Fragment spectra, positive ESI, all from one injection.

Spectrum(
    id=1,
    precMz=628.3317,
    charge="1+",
    msms=[(155.083, 18, "C7H11N2O2+"), (186.126, 14), (197.133, 8, "C15H17+"), (243.138, 10), (256.133, 8), (284.126, 25), (415.221, 100, "C18H31N4O7+"), (416.224, 23), (626.315, 12), (628.330, 79, "precursor")]
)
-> C27H46N7O10+; most likely C27H45N7O10 as [M+H]+. No structure assigned. (p = 0.96). Eluted at 2.5 min.
Possible structures for C27H45N7O10 [M+H]+ (probability): CCC(C)C(NC(=O)C(CCC(=O)O)NC(=O)CNC(=O)C1CCCN1C(=O)C(NC(=O)C(N)CC(N)=O)C(C)C)C(=O)O (in silico): 8%; CC(C)CC(NC(=O)C(CCC(=O)O)NC(=O)CNC(=O)C1CCCN1C(=O)C(NC(=O)C(N)CC(N)=O)C(C)C)C(=O)O (in silico): 3%; something else: 89%

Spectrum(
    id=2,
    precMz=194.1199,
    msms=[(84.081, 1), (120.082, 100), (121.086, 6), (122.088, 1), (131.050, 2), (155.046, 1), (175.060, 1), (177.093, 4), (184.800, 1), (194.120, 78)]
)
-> No confident match or formula. Eluted at 2.5 min.

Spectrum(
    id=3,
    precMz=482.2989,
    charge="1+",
    msms=[(86.096, 9, "C5H12N+"), (116.071, 9, "C5H10NO2+"), (139.088, 9, "C7H11N2O+"), (155.083, 19, "C7H11N2O2+"), (183.151, 14, "C10H19N2O+"), (240.171, 8, "C12H22N3O2+"), (268.168, 7, "C13H22N3O3+"), (339.243, 17), (367.233, 11, "C18H31N4O4+ (C5H9NO2 lost)"), (482.299, 100, "precursor")]
)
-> C23H40N5O6+; most likely C23H39N5O6 as [M+H]+. No structure assigned. Likely class: Polypeptides. (p = 0.95). Eluted at 2.5 min.

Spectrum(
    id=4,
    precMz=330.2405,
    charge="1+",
    msms=[(86.096, 42, "C5H12N+"), (116.070, 28, "C5H10NO2+"), (171.150, 72, "C9H19N2O+ (C7H13NO3 lost)"), (172.154, 21), (199.146, 100, "C10H19N2O2+ (C6H13NO2 lost)"), (201.125, 19, "C9H17N2O3+ (C7H15NO lost)"), (213.160, 68, "C11H21N2O2+ (C5H11NO2 lost)"), (229.157, 38, "C11H21N2O3+ (C5H11NO lost)"), (328.225, 69), (330.240, 37, "precursor")]
)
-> C16H32N3O4+; most likely C16H31N3O4 as [M+H]+. No structure assigned. (p = 0.96). Eluted at 2.6 min.

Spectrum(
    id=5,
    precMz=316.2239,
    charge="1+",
    msms=[(86.096, 84, "C5H12N+"), (116.069, 16), (120.081, 14, "C8H10N+ (C7H20N2O4 lost)"), (129.104, 19), (132.103, 32, "C6H14NO2+ (C9H16N2O2 lost)"), (157.134, 98, "C8H17N2O+ (C7H13NO3 lost)"), (185.130, 100, "C9H17N2O2+ (C6H13NO2 lost)"), (186.131, 13), (314.206, 11), (316.222, 25, "precursor")]
)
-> C15H30N3O4+; most likely C15H29N3O4 as [M+H]+. No structure assigned. (p = 0.95). Eluted at 2.6 min.

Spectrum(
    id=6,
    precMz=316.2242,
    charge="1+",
    msms=[(84.080, 15, "C5H10N+"), (86.096, 76, "C5H12N+"), (120.080, 11, "C8H10N+ (C7H20N2O4 lost)"), (129.102, 14, "C6H13N2O+ (C9H17NO3 lost)"), (132.101, 9, "C6H14NO2+ (C9H16N2O2 lost)"), (147.114, 11, "C6H15N2O2+ (C9H15NO2 lost)"), (157.134, 100, "C8H17N2O+ (C7H13NO3 lost)"), (185.130, 74, "C9H17N2O2+ (C6H13NO2 lost)"), (229.157, 7, "C11H21N2O3+ (C4H9NO lost)"), (316.222, 17, "precursor")]
)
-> C15H30N3O4+; most likely C15H29N3O4 as [M+H]+. No structure assigned. (p = 0.95). Eluted at 2.6 min.

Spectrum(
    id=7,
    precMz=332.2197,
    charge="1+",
    msms=[(86.096, 49, "C5H12N+"), (116.074, 14), (129.104, 10, "C6H13N2O+"), (132.103, 17, "C6H14NO2+"), (173.130, 100, "C8H17N2O2+ (C7H13NO3 lost)"), (174.131, 20), (201.125, 100, "C9H17N2O3+ (C6H13NO2 lost)"), (330.203, 11), (330.230, 16), (332.217, 30, "precursor")]
)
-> C15H30N3O5+; most likely C15H29N3O5 as [M+H]+. No structure assigned. Likely class: Carboxylic acids and derivatives. (p = 0.95). Eluted at 2.6 min.
Possible structures for C15H29N3O5 [M+H]+ (probability): Ser-Leu-Leu, CC(C)CC(NC(=O)C(CC(C)C)NC(=O)C(N)CO)C(=O)O: 23%; Ser-Leu-Ile, CCC(C)C(NC(=O)C(CC(C)C)NC(=O)C(N)CO)C(=O)O: 9%; Ser-Ile-Leu, CCC(C)C(NC(=O)C(N)CO)C(=O)NC(CC(C)C)C(=O)O: 7%; Ser-Ile-Ile, CCC(C)C(NC(=O)C(NC(=O)C(N)CO)C(C)CC)C(=O)O: 5%; something else: 56%

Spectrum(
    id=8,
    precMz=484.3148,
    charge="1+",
    msms=[(86.096, 9, "C5H12N+"), (141.103, 8, "C7H13N2O+"), (157.136, 6), (169.099, 21, "C8H13N2O2+"), (183.150, 10, "C10H19N2O+"), (211.146, 16, "C11H19N2O2+"), (282.185, 22), (371.231, 11, "C17H31N4O5+ (C6H11NO lost)"), (395.269, 9, "C20H35N4O4+ (C3H7NO2 lost)"), (484.314, 100, "precursor")]
)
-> C23H42N5O6+; most likely C23H41N5O6 as [M+H]+. No structure assigned. Likely class: Polypeptides. (p = 0.95). Eluted at 2.8 min.

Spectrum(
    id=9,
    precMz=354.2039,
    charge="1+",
    msms=[(86.095, 13), (98.061, 33, "C5H8NO+"), (116.071, 100, "C5H10NO2+"), (126.055, 42, "C6H8NO2+"), (129.105, 15), (211.147, 78), (223.170, 19, "C14H23O2+ (C3H5N3O3 lost)"), (239.141, 45, "C12H19N2O3+ (C5H9NO2 lost)"), (352.222, 13), (354.205, 31, "precursor")]
)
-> C17H28N3O5+; most likely C17H27N3O5 as [M+H]+. No structure assigned. Likely class: Carboxylic acids and derivatives. (p = 0.93). Eluted at 2.8 min.
Possible structures for C17H27N3O5 [M+H]+ (probability): CCC(C)C(NC(=O)C1CCCN1C=O)C(=O)N1CCCC1C(=O)O (in silico): 12%; CC(C)CC(NC(=O)C1CCCN1C=O)C(=O)N1CCCC1C(=O)O (in silico): 6%; something else: 82%

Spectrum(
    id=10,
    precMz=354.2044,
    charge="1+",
    msms=[(98.060, 11, "C5H8NO+"), (116.071, 100, "C5H10NO2+"), (117.075, 5), (126.055, 26, "C6H8NO2+"), (211.146, 64, "C11H19N2O2+ (C6H9NO3 lost)"), (212.150, 7), (239.141, 51, "C12H19N2O3+ (C5H9NO2 lost)"), (240.143, 5), (352.209, 8), (354.204, 21, "precursor")]
)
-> C17H28N3O5+; most likely C17H27N3O5 as [M+H]+. No structure assigned. Likely class: Carboxylic acids and derivatives. (p = 0.97). Eluted at 2.9 min.
Possible structures for C17H27N3O5 [M+H]+ (probability): CCC(C)C(NC(=O)C1CCCN1C=O)C(=O)N1CCCC1C(=O)O (in silico): 12%; CC(C)CC(NC(=O)C1CCCN1C=O)C(=O)N1CCCC1C(=O)O (in silico): 6%; something else: 82%

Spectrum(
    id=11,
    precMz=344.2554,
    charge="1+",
    msms=[(86.096, 42, "C5H12N+"), (183.150, 14, "C10H19N2O+ (C7H15NO3 lost)"), (185.167, 44, "C10H21N2O+ (C7H13NO3 lost)"), (197.131, 10, "C10H17N2O2+ (C7H17NO2 lost)"), (211.143, 9), (213.161, 100, "C11H21N2O2+ (C6H13NO2 lost)"), (229.159, 14, "C16H21O+ (CH13N3O3 lost)"), (245.188, 13, "C12H25N2O3+ (C5H9NO lost)"), (342.242, 34), (344.258, 35, "precursor")]
)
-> C17H34N3O4+; most likely C17H33N3O4 as [M+H]+. No structure assigned. Likely class: Polypeptides. (p = 0.94). Eluted at 2.9 min.

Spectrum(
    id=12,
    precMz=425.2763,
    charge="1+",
    msms=[(116.072, 16, "C5H10NO2+"), (136.078, 11), (169.137, 14), (183.152, 37), (197.130, 11, "C10H17N2O2+"), (211.145, 58, "C11H19N2O2+"), (213.125, 18, "C10H17N2O3+"), (310.216, 46), (311.217, 13), (425.278, 100, "precursor")]
)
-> C21H37N4O5+; most likely C21H36N4O5 as [M+H]+. No structure assigned. (p = 0.96). Eluted at 3.0 min.
Possible structures for C21H36N4O5 [M+H]+ (probability): CC(C)CC(N)C(=O)N1CCCC1C(=O)NC(C(=O)N1CCCC1C(=O)O)C(C)C (in silico): 7%; CCC(C)C(N)C(=O)N1CCCC1C(=O)NC(C(=O)N1CCCC1C(=O)O)C(C)C (in silico): 5%; something else: 88%

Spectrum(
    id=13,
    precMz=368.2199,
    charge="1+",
    msms=[(112.076, 21, "C6H10NO+"), (116.071, 51, "C5H10NO2+"), (120.081, 15, "C8H10N+"), (140.071, 100, "C7H10NO2+"), (166.088, 25, "C9H12NO2+"), (201.127, 15, "C14H17O+ (C4H13N3O4 lost)"), (225.161, 27, "C12H21N2O2+ (C6H9NO3 lost)"), (253.156, 80, "C13H21N2O3+ (C5H9NO2 lost)"), (254.160, 21), (368.225, 19)]
)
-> C18H30N3O5+; most likely C18H29N3O5 as [M+H]+. No structure assigned. Likely class: Polypeptides. (p = 0.97). Eluted at 3.0 min.
Possible structures for C18H29N3O5 [M+H]+ (probability): CCC(C)C(NC(=O)C1CCCN1C(C)=O)C(=O)N1CCCC1C(=O)O (in silico): 9%; CC(=O)N1CCCC1C(=O)NC(CC(C)C)C(=O)N1CCCC1C(=O)O (in silico): 8%; something else: 83%

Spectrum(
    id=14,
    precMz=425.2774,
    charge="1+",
    msms=[(86.094, 21), (120.079, 14), (183.149, 36, "C10H19N2O+"), (211.146, 76, "C11H19N2O2+"), (213.127, 15), (282.220, 12, "C15H28N3O2+ (C6H9NO3 lost)"), (310.215, 59, "C16H28N3O3+ (C5H9NO2 lost)"), (311.215, 13), (423.218, 15), (425.274, 100, "precursor")]
)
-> C21H37N4O5+; most likely C21H36N4O5 as [M+H]+. No structure assigned. (p = 0.95). Eluted at 3.0 min.
Possible structures for C21H36N4O5 [M+H]+ (probability): CC(C)CC(N)C(=O)N1CCCC1C(=O)NC(C(=O)N1CCCC1C(=O)O)C(C)C (in silico): 7%; CCC(C)C(N)C(=O)N1CCCC1C(=O)NC(C(=O)N1CCCC1C(=O)O)C(C)C (in silico): 5%; something else: 88%

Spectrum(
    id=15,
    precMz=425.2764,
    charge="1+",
    msms=[(86.096, 24, "C5H12N+"), (169.135, 12, "C9H17N2O+"), (183.150, 22, "C10H19N2O+"), (197.130, 18, "C10H17N2O2+"), (211.145, 70, "C11H19N2O2+"), (213.127, 10), (215.138, 9), (310.214, 43, "C16H28N3O3+ (C5H9NO2 lost)"), (423.256, 9), (425.277, 100, "precursor")]
)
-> C21H37N4O5+; most likely C21H36N4O5 as [M+H]+. No structure assigned. (p = 0.95). Eluted at 3.0 min.
Possible structures for C21H36N4O5 [M+H]+ (probability): CC(C)CC(N)C(=O)N1CCCC1C(=O)NC(C(=O)N1CCCC1C(=O)O)C(C)C (in silico): 7%; CCC(C)C(N)C(=O)N1CCCC1C(=O)NC(C(=O)N1CCCC1C(=O)O)C(C)C (in silico): 5%; something else: 88%

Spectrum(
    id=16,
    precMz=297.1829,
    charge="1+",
    msms=[(102.038, 12), (120.081, 16, "C8H10N+ (C7H15NO4 lost)"), (146.099, 5), (154.124, 39, "C9H16NO+ (C6H9NO3 lost)"), (166.088, 15, "C9H12NO2+ (C6H13NO2 lost)"), (182.119, 100, "C10H16NO2+ (C5H9NO2 lost)"), (183.121, 9), (192.104, 5, "C11H14NO2+ (C4H11NO2 lost)"), (295.112, 23), (297.185, 11, "precursor")]
)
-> C15H25N2O4+; most likely C15H24N2O4 as [M+H]+. No structure assigned. (p = 0.96). Eluted at 3.1 min.

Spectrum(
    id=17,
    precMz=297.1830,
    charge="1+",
    msms=[(102.038, 10), (116.072, 10, "C5H10NO2+ (C10H15NO2 lost)"), (120.081, 22, "C8H10N+ (C7H15NO4 lost)"), (154.124, 42, "C9H16NO+ (C6H9NO3 lost)"), (166.089, 12), (182.120, 100, "C10H16NO2+ (C5H9NO2 lost)"), (183.121, 13), (192.102, 8, "C11H14NO2+ (C4H11NO2 lost)"), (206.064, 9), (295.112, 47)]
)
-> C15H25N2O4+; most likely C15H24N2O4 as [M+H]+. No structure assigned. (p = 0.95). Eluted at 3.1 min.

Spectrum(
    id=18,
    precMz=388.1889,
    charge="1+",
    msms=[(98.060, 43, "C5H8NO+"), (116.071, 100, "C5H10NO2+"), (117.074, 20), (126.056, 48, "C6H8NO2+"), (180.101, 28, "C10H14NO2+"), (181.107, 34, "C7H17O5+"), (245.130, 67, "C14H17N2O2+ (C6H9NO3 lost)"), (273.127, 59), (304.177, 28), (388.184, 24, "precursor")]
)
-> C20H26N3O5+; most likely C20H25N3O5 as [M+H]+. No structure assigned. Likely class: Carboxylic acids and derivatives. (p = 0.95). Eluted at 3.2 min.
Possible structures for C20H25N3O5 [M+H]+ (probability): O=CN1CCCC1C(=O)NC(Cc1ccccc1)C(=O)N1CCCC1C(=O)O (in silico): 20%; something else: 80%

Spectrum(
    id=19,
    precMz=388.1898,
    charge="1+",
    msms=[(98.061, 21, "C5H8NO+"), (116.071, 100, "C5H10NO2+"), (120.081, 7, "C8H10N+"), (126.055, 37, "C6H8NO2+"), (245.130, 47, "C14H17N2O2+ (C6H9NO3 lost)"), (246.134, 8), (273.124, 55, "C15H17N2O3+ (C5H9NO2 lost)"), (274.128, 8), (304.172, 9), (388.190, 29, "precursor")]
)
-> C20H26N3O5+; most likely C20H25N3O5 as [M+H]+. No structure assigned. Likely class: Carboxylic acids and derivatives. (p = 0.98). Eluted at 3.2 min.
Possible structures for C20H25N3O5 [M+H]+ (probability): O=CN1CCCC1C(=O)NC(Cc1ccccc1)C(=O)N1CCCC1C(=O)O (in silico): 20%; something else: 80%

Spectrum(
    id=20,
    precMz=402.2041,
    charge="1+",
    msms=[(112.076, 28, "C6H10NO+"), (116.071, 30, "C5H10NO2+"), (120.082, 41, "C8H10N+"), (140.071, 100, "C7H10NO2+"), (143.118, 28, "C7H15N2O+"), (171.115, 24, "C8H15N2O2+"), (259.146, 26, "C15H19N2O2+ (C6H9NO3 lost)"), (287.139, 48, "C16H19N2O3+ (C5H9NO2 lost)"), (343.875, 18), (402.205, 16, "precursor")]
)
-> C21H28N3O5+; most likely C21H27N3O5 as [M+H]+. No structure assigned. Likely class: Polypeptides. (p = 0.97). Eluted at 3.4 min.
Possible structures for C21H27N3O5 [M+H]+ (probability): CC(=O)N1CCCC1C(=O)NC(Cc1ccccc1)C(=O)N1CCCC1C(=O)O (in silico): 19%; something else: 81%

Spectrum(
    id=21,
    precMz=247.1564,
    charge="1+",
    msms=[(81.070, 6, "C6H9+ (C6H14O5 lost)"), (109.100, 3), (123.118, 6, "C9H15+ (C3H8O5 lost)"), (147.119, 15), (165.129, 11, "C11H17O+ (CH6O4 lost)"), (175.114, 9), (193.124, 18, "C12H17O2+ (3 H2O lost)"), (211.135, 17, "C12H19O3+ (2 H2O lost)"), (229.146, 100, "C12H21O4+ (H2O lost)"), (230.148, 14)]
)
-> C12H23O5+; most likely C12H22O5 as [M+H]+. No structure assigned. (p = 0.97). Eluted at 3.4 min.
Possible structures for C12H22O5 [M+H]+ (probability): 3-hydroxydodecanedioic acid, O=C(O)CCCCCCCCC(O)CC(=O)O: 30%; 6-hydroxydodecanedioic acid, O=C(O)CCCCCC(O)CCCCC(=O)O: 5%; 5-hydroxydodecanedioic acid, O=C(O)CCCCCCC(O)CCCC(=O)O: 5%; 4-hydroxydodecanedioic acid, O=C(O)CCCCCCCC(O)CCC(=O)O (in silico): 5%; something else: 55%

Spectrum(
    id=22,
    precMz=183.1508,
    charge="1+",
    msms=[(85.065, 4, "C5H9O+ (C5H10N2 lost)"), (141.960, 8), (143.996, 4), (156.140, 90, "C9H18NO+ (HCN lost)"), (157.146, 18), (159.971, 5), (163.052, 4), (168.211, 4), (177.982, 6), (183.150, 100, "precursor")]
)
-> C10H19N2O+; most likely C10H18N2O as [M+H]+. No structure assigned. (p = 0.94). Eluted at 3.5 min.
Possible structures for C10H18N2O [M+H]+ (probability): 2-methyl-2-(oxolan-2-ylmethylamino)butanenitrile, CCC(C)(C#N)NCC1CCCO1: 4%; 2-(oxolan-2-ylmethylamino)pentanenitrile, CCCC(C#N)NCC1CCCO1: 3%; CN(CC1CCCO1)C(C)(C)C#N: 3%; something else: 90%

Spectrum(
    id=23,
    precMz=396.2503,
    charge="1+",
    msms=[(120.081, 4, "C8H10N+"), (143.120, 9, "C7H15N2O+"), (213.125, 100, "C10H17N2O3+ (C10H17NO2 lost)"), (214.127, 8), (227.119, 37), (228.120, 7), (255.114, 14), (283.108, 11), (394.221, 5), (394.259, 11)]
)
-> C20H34N3O5+; most likely C20H33N3O5 as [M+H]+. No structure assigned. Likely class: Polypeptides. (p = 0.91). Eluted at 3.5 min.
Possible structures for C20H33N3O5 [M+H]+ (probability): CCCC(=O)NC(C(=O)N1CCCC1C(=O)N1CCCC1C(=O)O)C(C)CC (in silico): 16%; something else: 84%

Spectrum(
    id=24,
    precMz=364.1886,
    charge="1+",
    msms=[(116.072, 11, "C5H10NO2+"), (154.050, 11, "C7H8NO3+"), (193.135, 17, "C11H17N2O+ (C7H9NO4 lost)"), (221.132, 21, "C17H17+ (CH9N3O5 lost)"), (223.144, 14, "C12H19N2O2+ (C6H7NO3 lost)"), (239.141, 25, "C12H19N2O3+ (C6H7NO2 lost)"), (292.203, 16, "C16H26N3O2+ (C2O3 lost)"), (336.192, 100, "C17H26N3O4+ (CO lost)"), (337.198, 16), (364.190, 75, "precursor")]
)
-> Composition C18H26N3O5+; not identified further. (p = 0.92). Eluted at 3.5 min.

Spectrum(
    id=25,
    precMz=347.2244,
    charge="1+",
    msms=[(147.117, 13, "C11H15+"), (159.119, 18), (161.134, 12, "C12H17+ (C9H14O4 lost)"), (253.196, 32, "C19H25+ (C2H6O4 lost)"), (254.206, 39), (271.209, 19), (283.207, 13, "C20H27O+ (CH2O2 + H2O lost)"), (329.214, 100, "C21H29O3+ (H2O lost)"), (330.218, 32), (347.225, 58, "precursor")]
)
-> Composition C21H31O4+; not identified further. Likely class: Steroids and steroid derivatives. (p = 1.00). Eluted at 3.7 min.

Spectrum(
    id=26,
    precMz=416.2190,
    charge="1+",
    msms=[(116.071, 18, "C5H10NO2+"), (126.093, 32, "C7H12NO+"), (154.088, 100, "C8H12NO2+"), (155.091, 8), (182.119, 4, "C10H16NO2+"), (273.161, 19, "C16H21N2O2+ (C6H9NO3 lost)"), (301.157, 78, "C17H21N2O3+ (C5H9NO2 lost)"), (302.159, 10), (414.247, 4), (416.219, 24, "precursor")]
)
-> C22H30N3O5+; most likely C22H29N3O5 as [M+H]+. No structure assigned. (p = 0.94). Eluted at 3.7 min.

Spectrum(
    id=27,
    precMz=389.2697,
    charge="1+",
    msms=[(123.081, 7, "C8H11O+"), (211.151, 10), (229.160, 8, "C16H21O+ (C8H16O3 lost)"), (307.191, 8, "C18H27O4+ (C6H10 lost)"), (335.237, 7, "C24H31O+ (3 H2O lost)"), (353.250, 34, "C24H33O2+ (2 H2O lost)"), (371.261, 65, "C24H35O3+ (H2O lost)"), (372.265, 10), (387.227, 9), (389.271, 100, "precursor")]
)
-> Composition C24H37O4+; not identified further. Likely class: Steroids and steroid derivatives. (p = 1.00). Eluted at 3.9 min.
Possible structures (probability): 3,12-Diketocholanic acid, CC(CCC(=O)O)C1CCC2C3CCC4CC(=O)CCC4(C)C3CC(=O)C12C as [M+H]+: 30%; 3alpha-Hydroxy-15-oxo-5beta-chol-8-en-24-oic Acid, CC(CCC(=O)O)C1CC(=O)C2C3=C(CCC21C)C1(C)CCC(O)CC1CC3 as [M+H]+: 11%; 3beta-Hydroxy-11-oxo-5beta-chol-8-en-24-oic Acid, CC(CCC(=O)O)C1CCC2C3=C(C(=O)CC21C)C1(C)CCC(O)CC1CC3 as [M+H]+: 9%; 3-Dehydrocholic acid, CC(CCC(=O)O)C1CCC2C3C(O)CC4CC(=O)CCC4(C)C3CC(O)C12C as [M+H-H2O]+: 9%; 3beta-Hydroxy-7-oxochol-5-en-24-oic Acid, CC(CCC(=O)O)C1CCC2C3C(=O)C=C4CC(O)CCC4(C)C3CCC12C as [M+H]+: 8%; something else: 33%

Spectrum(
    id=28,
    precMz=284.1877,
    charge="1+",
    msms=[(112.077, 23, "C6H10NO+ (C9H16O3 lost)"), (139.113, 4, "C9H15O+ (C6H11NO3 lost)"), (140.072, 17, "C7H10NO2+ (C8H16O2 lost)"), (149.102, 5), (156.140, 5, "C9H18NO+ (C6H8O3 lost)"), (238.185, 7), (248.169, 4), (266.177, 100, "C15H24NO3+ (H2O lost)"), (267.183, 11), (284.187, 49, "precursor")]
)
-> Composition C15H26NO4+; not identified further. (p = 0.98). Eluted at 3.9 min.

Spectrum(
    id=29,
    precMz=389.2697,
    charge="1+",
    msms=[(123.082, 20, "C8H11O+"), (145.102, 19, "C11H13+"), (147.117, 12, "C11H15+"), (335.235, 13), (353.249, 46, "C24H33O2+ (2 H2O lost)"), (370.250, 13), (371.259, 86, "C24H35O3+ (H2O lost)"), (372.264, 25), (387.259, 13), (389.270, 100, "precursor")]
)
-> Composition C24H37O4+; not identified further. Likely class: Steroids and steroid derivatives. (p = 0.98). Eluted at 3.9 min.
Possible structures for C24H36O4 [M+H]+ (probability): 3,12-Diketocholanic acid, CC(CCC(=O)O)C1CCC2C3CCC4CC(=O)CCC4(C)C3CC(=O)C12C: 6%; 3beta-Hydroxy-11-oxo-5beta-chol-8-en-24-oic Acid, CC(CCC(=O)O)C1CCC2C3=C(C(=O)CC21C)C1(C)CCC(O)CC1CC3: 4%; 3,6-Diketocholanic acid, CC(CCC(=O)O)C1CCC2C3CC(=O)C4CC(=O)CCC4(C)C3CCC12C: 3%; something else: 87%

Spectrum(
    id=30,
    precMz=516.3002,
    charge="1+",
    msms=[(126.023, 26, "C2H8NO3S+"), (208.067, 7), (337.254, 15, "C24H33O+ (C2H13NO6S lost)"), (355.264, 7, "C24H35O2+ (C2H11NO5S lost)"), (462.269, 39, "C26H40NO4S+ (3 H2O lost)"), (463.274, 11), (480.279, 100, "C26H42NO5S+ (2 H2O lost)"), (481.284, 25), (498.290, 16, "C26H44NO6S+ (H2O lost)"), (516.303, 7, "precursor")]
)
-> [M+H]+ of C26H45NO7S. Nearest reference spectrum taurohyocholic acid, CC(CCC(=O)NCCS(=O)(=O)O)C1CCC2C3C(O)C(O)C4CC(O)CCC4(C)C3CCC12C; the fit is partial, so an isomer is as likely. Class: Steroids and steroid derivatives. Eluted at 3.9 min.

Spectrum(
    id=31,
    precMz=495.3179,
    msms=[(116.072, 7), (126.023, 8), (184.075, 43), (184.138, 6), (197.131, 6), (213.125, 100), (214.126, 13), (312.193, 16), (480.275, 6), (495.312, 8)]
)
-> No confident match or formula. Eluted at 4.0 min.

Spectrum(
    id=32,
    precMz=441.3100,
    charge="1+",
    msms=[(86.095, 11, "C5H12N+"), (116.069, 6), (169.135, 5, "C9H17N2O+"), (199.184, 6), (215.141, 100, "C10H19N2O3+"), (216.146, 17), (405.263, 5), (439.177, 8), (439.246, 8), (441.310, 38, "precursor")]
)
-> C22H41N4O5+; most likely C22H40N4O5 as [M+H]+. No structure assigned. Likely class: Polypeptides. (p = 0.93). Eluted at 4.1 min.
Possible structures for C22H40N4O5 [M+H]+ (probability): CC(C)CC(N)C(=O)NC(CC(C)C)C(=O)N1CCCC1C(=O)NC(C(=O)O)C(C)C (in silico): 5%; CCC(C)C(NC(=O)C(N)CC(C)C)C(=O)N1CCCC1C(=O)NC(C(=O)O)C(C)C (in silico): 3%; CCC(C)C(N)C(=O)NC(CC(C)C)C(=O)N1CCCC1C(=O)NC(C(=O)O)C(C)C (in silico): 3%; something else: 89%

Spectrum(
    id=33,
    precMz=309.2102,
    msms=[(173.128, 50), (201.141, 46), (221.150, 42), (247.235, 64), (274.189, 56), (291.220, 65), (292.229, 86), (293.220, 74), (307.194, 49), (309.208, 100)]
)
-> No annotation. Eluted at 4.1 min.

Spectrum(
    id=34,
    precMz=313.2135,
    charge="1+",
    msms=[(99.080, 5, "C6H11O+"), (116.070, 100, "C5H10NO2+ (C11H19NO2 lost)"), (120.081, 6, "C8H10N+ (C8H19NO4 lost)"), (145.103, 5, "C11H13+ (C5H16N2O4 lost)"), (170.157, 12), (198.150, 26, "C11H20NO2+ (C5H9NO2 lost)"), (276.206, 5), (277.227, 5), (311.243, 6), (311.298, 11)]
)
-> C16H29N2O4+; most likely C16H28N2O4 as [M+H]+. No structure assigned. Likely class: Carboxylic acids and derivatives. (p = 0.92). Eluted at 4.1 min.

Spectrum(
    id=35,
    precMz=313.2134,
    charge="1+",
    msms=[(116.071, 100, "C5H10NO2+ (C11H19NO2 lost)"), (117.069, 7, "C9H9+ (C7H20N2O4 lost)"), (129.071, 8, "C10H9+ (C6H20N2O4 lost)"), (170.155, 14, "C10H20NO+ (C6H9NO3 lost)"), (182.120, 9), (183.126, 10), (198.152, 16), (257.186, 7, "C13H25N2O3+ (C3H4O lost)"), (293.213, 9), (311.297, 8)]
)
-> C16H29N2O4+; most likely C16H28N2O4 as [M+H]+. No structure assigned. Likely class: Carboxylic acids and derivatives. (p = 0.99). Eluted at 4.2 min.

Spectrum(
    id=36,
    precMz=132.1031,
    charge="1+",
    msms=[(86.096, 100, "C5H12N+ (CH2O2 lost)"), (87.099, 8), (132.103, 96, "precursor")]
)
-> C6H14NO2+; most likely C6H13NO2 as [M+H]+. No structure assigned. Likely class: Carboxylic acids and derivatives. (p = 0.99). Eluted at 4.2 min.
Possible structures for C6H13NO2 [M+H]+ (probability): Leucine, CC(C)CC(N)C(=O)O: 25%; Isoleucine, CCC(C)C(N)C(=O)O: 8%; something else: 67%

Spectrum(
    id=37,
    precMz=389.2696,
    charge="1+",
    msms=[(159.118, 13, "C12H15+"), (211.148, 16, "C16H19+ (C8H18O4 lost)"), (335.240, 17, "C24H31O+ (3 H2O lost)"), (343.265, 17, "C23H35O2+ (CH2O2 lost)"), (353.250, 89, "C24H33O2+ (2 H2O lost)"), (369.245, 14), (371.259, 100, "C24H35O3+ (H2O lost)"), (372.263, 25), (387.248, 16), (389.269, 53, "precursor")]
)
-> Composition C24H37O4+; not identified further. Likely class: Steroids and steroid derivatives. (p = 1.00). Eluted at 4.2 min.

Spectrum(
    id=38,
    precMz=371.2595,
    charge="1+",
    msms=[(119.087, 15, "C9H11+"), (211.149, 13, "C16H19+ (C8H16O3 lost)"), (225.167, 11), (253.200, 18), (335.239, 14, "C24H31O+ (2 H2O lost)"), (341.246, 13, "C23H33O2+ (CH2O lost)"), (353.251, 86, "C24H33O2+ (H2O lost)"), (355.264, 18), (369.237, 16), (371.260, 100, "precursor")]
)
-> Composition C24H35O3+; not identified further. Likely class: Steroids and steroid derivatives. (p = 0.99). Eluted at 4.2 min.

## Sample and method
Sample origin: Mus musculus
Instrument: maXis
Preparation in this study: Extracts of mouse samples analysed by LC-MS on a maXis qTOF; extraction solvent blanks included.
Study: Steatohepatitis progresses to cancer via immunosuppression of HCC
Tags: HCC, NAFLD, NASH
MassIVE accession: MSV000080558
